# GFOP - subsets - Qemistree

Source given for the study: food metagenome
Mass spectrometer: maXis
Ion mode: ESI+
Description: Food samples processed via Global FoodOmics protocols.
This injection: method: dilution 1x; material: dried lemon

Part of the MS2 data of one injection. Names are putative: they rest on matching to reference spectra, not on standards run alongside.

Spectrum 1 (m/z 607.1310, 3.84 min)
271.060 657 <C15H11O5+>
283.060 2220 <C16H11O5+>
284.066 488
295.061 1760 <C17H11O5+>
296.065 425
313.072 10000 <C17H13O6+>
314.074 1771
337.071 1825 <C19H13O6+>
343.082 486 <C18H15O7+>
351.069 887
361.069 401
379.083 1669 <C21H15O7+>
397.094 1300 <C21H17O8+>
415.104 826 <C21H19O9+>
571.111 1042 <C27H23O14+ loss of 2 H2O>
589.120 1089 <C27H25O15+ loss of H2O>
590.121 401
607.130 1445 <C27H27O16+ precursor>
Assignment: Likely formula C27H26O16 ([M+H]+, ion C27H27O16+). Confidence 0.98.
Chance of each structure for C27H26O16 [M+H]+: O=C(O)CC(O)(CC(=O)OCC1OC(c2c(O)cc(O)c3c(=O)cc(-c4ccc(O)cc4)oc23)C(O)C(O)C1O)C(=O)O (in silico): 0.22 | none of these: 0.78

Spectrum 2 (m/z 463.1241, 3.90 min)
301.075 534
313.072 6509 <C17H13O6+>
314.075 2169
325.067 691
327.089 625
328.057 836
339.088 632 <C19H15O6+>
343.082 10000 <C18H15O7+>
344.085 2311
353.104 1439 <C20H17O6+>
367.083 2891 <C20H15O7+ loss of C2H8O4>
368.085 573
373.094 512 <C19H17O8+ loss of C3H6O3>
379.083 762 <C21H15O7+ loss of CH8O4>
381.091 645
397.092 696 <C21H17O8+ loss of CH6O3>
409.093 1544 <C22H17O8+ loss of 3 H2O>
427.101 2654
445.113 1316 <C22H21O10+ loss of H2O>
446.115 559
461.163 556
463.127 1338 <C22H23O11+ precursor>
Assignment: Composition C22H23O11+; not identified further. Class: Flavonoids. Confidence 1.00.

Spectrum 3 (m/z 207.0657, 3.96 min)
105.071 758 <C8H9+>
109.029 10000 <C6H5O2+ loss of C5H6O2>
110.033 773
125.024 1880 <C6H5O3+ loss of C5H6O>
133.065 674 <C9H9O+ loss of C2H2O3>
137.061 1591 <C8H9O2+ loss of C3H2O2>
161.061 7700 <C10H9O2+ loss of CH2O2>
162.063 624
163.039 687 <C9H7O3+ loss of C2H4O>
177.017 708
189.057 2122
207.066 550 <C11H11O4+ precursor>
Assignment: Composition C11H11O4+; not identified further. Confidence 0.99.

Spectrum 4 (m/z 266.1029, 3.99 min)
79.055 540 <C6H7+>
96.044 1333 <C5H6NO+>
98.061 3401 <C5H8NO+>
107.050 2927 <C7H7O+>
119.051 611
135.045 1587 <C8H7O2+>
136.076 685 <C8H10NO+>
142.086 10000 <C7H12NO2+>
143.087 689
159.119 581
163.040 588 <C9H7O3+>
163.076 1043 <C10H11O2+>
164.043 544
164.070 5537 <C9H10NO2+>
165.075 633
170.082 1847 <C8H12NO3+ loss of C5H4O2>
191.033 1796
192.039 1832
192.066 1344 <C10H10NO3+ loss of C3H6O2>
193.042 588
246.087 1769
264.095 1545
Assignment: Ion formula probably C13H16NO5+. Confidence 0.84.
Chance of each structure for C13H15NO5 [M+H]+: Divaricataester A, CCOC(=O)C1CCC(=O)N1CC(=O)c1ccco1: 0.15 | none of these: 0.85

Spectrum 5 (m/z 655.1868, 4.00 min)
85.030 438
127.038 541
263.090 487
266.102 478
288.087 867
317.064 2360
321.092 469 <C23H13O2+>
341.128 416
347.077 10000 <C17H15O8+>
348.080 760
387.102 532
393.185 429
395.137 849 <C19H23O9+>
652.237 416
652.338 433
653.255 514
Assignment: Composition C29H35O17+; not identified further. Class: Flavonoids. Confidence 1.00.

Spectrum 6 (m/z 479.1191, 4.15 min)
302.044 872
303.087 863 <C16H15O6+>
317.066 10000 <C16H13O7+>
318.070 2151
319.073 456
477.276 1015
Assignment: Composition C22H23O12+; not identified further. Class: Flavonoids. Confidence 1.00.

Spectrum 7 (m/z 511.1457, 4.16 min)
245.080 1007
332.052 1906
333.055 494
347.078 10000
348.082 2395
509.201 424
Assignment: Not annotated.

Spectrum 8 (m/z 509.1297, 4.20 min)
332.053 1925 <C16H12O8+•>
347.077 10000 <C17H15O8+>
348.080 1945
Assignment: Likely formula C23H24O13 ([M+H]+, ion C23H25O13+). Class: Flavonoids. Confidence 0.98.

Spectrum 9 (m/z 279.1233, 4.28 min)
115.040 304 <C5H7O3+>
131.050 351 <C9H7O+>
133.050 300 <C5H9O4+>
147.046 349
151.040 260 <C8H7O3+>
157.049 759 <C7H9O4+>
159.045 677 <C10H7O2+>
160.054 479
161.060 1693 <C10H9O2+>
162.063 286
174.067 219
176.049 426
177.056 1049 <C10H9O3+>
189.055 2747 <C11H9O3+ loss of C4H10O2>
189.092 333 <C12H13O2+ loss of C3H6O3>
190.063 1946 <C11H10O3+•>
191.071 1240 <C11H11O3+ loss of C4H8O2>
203.068 444
205.051 399
233.080 241
261.110 517
279.124 10000 <C15H19O5+ precursor>
Assignment: Likely formula C15H18O5 ([M+H]+, ion C15H19O5+). Class: Coumarins and derivatives. Confidence 0.72.
Chance of each structure for C15H18O5 [M+H]+: Ulopterol, COc1cc2oc(=O)ccc2cc1CC(O)C(C)(C)O: 0.06 | Meranzin, COc1ccc2ccc(=O)oc2c1CC(O)C(C)(C)O: 0.06 | none of these: 0.88

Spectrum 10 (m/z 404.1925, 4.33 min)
137.060 9697 <C8H9O2+>
138.064 782
179.071 10000 <C10H11O3+>
180.074 1118
225.113 660 <C12H17O4+>
Assignment: Composition C18H30NO9+; not identified further. Confidence 0.98.

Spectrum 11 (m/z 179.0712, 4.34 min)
89.039 410 <C7H5+ loss of C3H6O3>
91.056 1018
108.060 540
109.065 1522 <C7H9O+ loss of C3H2O2>
119.049 1024 <C8H7O+ loss of C2H4O2>
137.061 10000 <C8H9O2+ loss of C2H2O>
138.062 748
179.072 582 <C10H11O3+ precursor>
Assignment: Composition C10H11O3+; not identified further. Confidence 1.00.
Chance of each structure for C10H12O4 [M+H-H2O]+: 4Hydroxy3MEthoxyPhenylPropionic acid, COc1cc(CCC(=O)O)ccc1O: 0.28 | COc1ccc(CCC(=O)O)cc1O: 0.08 | none of these: 0.64

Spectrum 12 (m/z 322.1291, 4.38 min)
173.023 1138
175.038 419
201.019 3264
202.025 659
203.035 10000 <C11H7O4+ (*Oc1c2occc2cc2ccc(=O)oc12)>
204.039 922
215.036 406
227.070 637 <C14H11O3+ loss of C2H9NO3>
241.087 413 <C15H13O3+ loss of CH7NO3>
269.082 2123 <C16H13O4+ loss of 2 H2O + NH3>
Assignment: Heraclenol, C16H16O6, [M+NH4]+, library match (level 2). SMILES CC(C)(O)C(O)COc1c2occc2cc2ccc(=O)oc12. (Phenylpropanoids and polyketides / Coumarins and derivatives)

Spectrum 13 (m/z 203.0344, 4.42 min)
91.055 1830
119.049 1094 <C8H7O+ loss of C3O3>
131.050 2013 <C9H7O+ loss of C2O3>
147.045 10000 <C9H7O2+ loss of C2O2>
148.048 768
159.045 953 <C10H7O2+ loss of CO2>
203.035 3530 <C11H7O4+ precursor>
Assignment: Composition C11H7O4+; not identified further. Class: Coumarins and derivatives. Confidence 1.00. May be an in-source fragment of 12.

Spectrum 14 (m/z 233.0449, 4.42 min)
106.042 446
134.037 2710 <C8H6O2+•>
145.029 1122 <C9H5O2+ loss of C3H4O3>
161.024 406 <C9H5O3+ loss of C3H4O2>
162.032 3179 <C9H6O3+•>
173.024 7139
174.028 706
177.055 600 <C10H9O3+ loss of C2O2>
190.026 1533 <C10H6O4+•>
217.013 466
218.021 10000 <C11H6O5+•>
219.025 898
233.044 3259 <C12H9O5+ precursor>
Assignment: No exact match. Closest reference: methoxsalen, COc1c2occc2cc2ccc(=O)oc12 ([M+H]+ 217.0495), shifted by +15.9949 (+O). That gives C12H8O5 ([M+H]+). The scaffold is a hypothesis.

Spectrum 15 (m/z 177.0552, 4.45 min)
90.046 401
91.055 556 <C7H7+ loss of C3H2O3>
103.054 500
105.046 727
106.043 780
118.041 698
121.065 10000 <C8H9O+ loss of C2O2>
122.069 961
133.065 2201 <C9H9O+ loss of CO2>
134.037 2418 <C8H6O2+•>
162.032 1063 <C9H6O3+•>
177.055 3257 <C10H9O3+ precursor>
Assignment: Level 2: herniarin | C10H8O3 | [M+H]+ | COc1ccc2ccc(=O)oc2c1. (Coumarins and derivatives)

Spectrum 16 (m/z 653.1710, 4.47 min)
127.039 1226 <C6H7O3+>
145.050 545 <C6H9O4+>
347.077 10000 <C17H15O8+>
348.081 1913
Assignment: Composition C29H33O17+; not identified further. Confidence 1.00.

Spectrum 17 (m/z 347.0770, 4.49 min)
109.030 531
129.021 438
137.130 418
139.004 492
153.131 453
164.048 443
183.027 497
227.072 423 <C14H11O3+>
229.052 413
237.033 482
245.046 585 <C13H9O5+>
272.033 1033 <C14H8O6+•>
273.038 645
287.062 438
289.034 688 <C14H9O7+ loss of C3H6O>
300.025 551
301.034 1958 <C15H9O7+ loss of C2H6O>
315.050 502 <C16H11O7+ loss of CH4O>
332.053 10000 <C16H12O8+•>
333.053 1451
334.062 605
347.076 7090 <C17H15O8+ precursor>
Assignment: Limocitrin, COc1cc(-c2oc3c(OC)c(O)cc(O)c3c(=O)c2O)ccc1O or a close isomer (C17H14O8, [M+H]+). Class: Flavonoids. Confidence 0.92.
Chance of each structure for C17H14O8 [M+H]+: Limocitrin, COc1cc(-c2oc3c(OC)c(O)cc(O)c3c(=O)c2O)ccc1O: 0.18 | Gossypetin 8,4'-dimethyl ether, COc1ccc(-c2oc3c(OC)c(O)cc(O)c3c(=O)c2O)cc1O: 0.04 | none of these: 0.78

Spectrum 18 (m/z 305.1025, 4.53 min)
147.045 1544 <C9H7O2+>
159.044 665 <C10H7O2+>
203.035 10000 <C11H7O4+ (*Oc1c2ccoc2cc2oc(=O)ccc12)>
204.038 1080
305.102 707 <C16H17O6+ precursor>
Assignment: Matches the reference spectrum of Oxypeucedanin. Formula C16H16O6, ion [M+H]+, structure c1(=O)ccc2c(OCC(O)C(C)(C)O)c3ccoc3cc2o1. Compound class: Coumarins and derivatives.

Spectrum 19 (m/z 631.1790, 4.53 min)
171.028 410
305.102 1143
306.107 776
307.110 745 <C21H16NaO+>
325.069 412 <C16H14NaO6+>
327.085 10000 <C16H16NaO6+>
328.088 1857
345.095 2666 <C16H18NaO7+>
346.096 509
Assignment: Composition C32H32NaO12+; not identified further. Class: Coumarins and derivatives. Confidence 0.98.

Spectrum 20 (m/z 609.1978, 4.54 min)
203.035 2323 <C11H7O4+>
305.103 10000 <C16H17O6+>
306.106 1799
Assignment: Composition C32H33O12+; not identified further. This ion alone may not settle the call. Confidence 0.96.
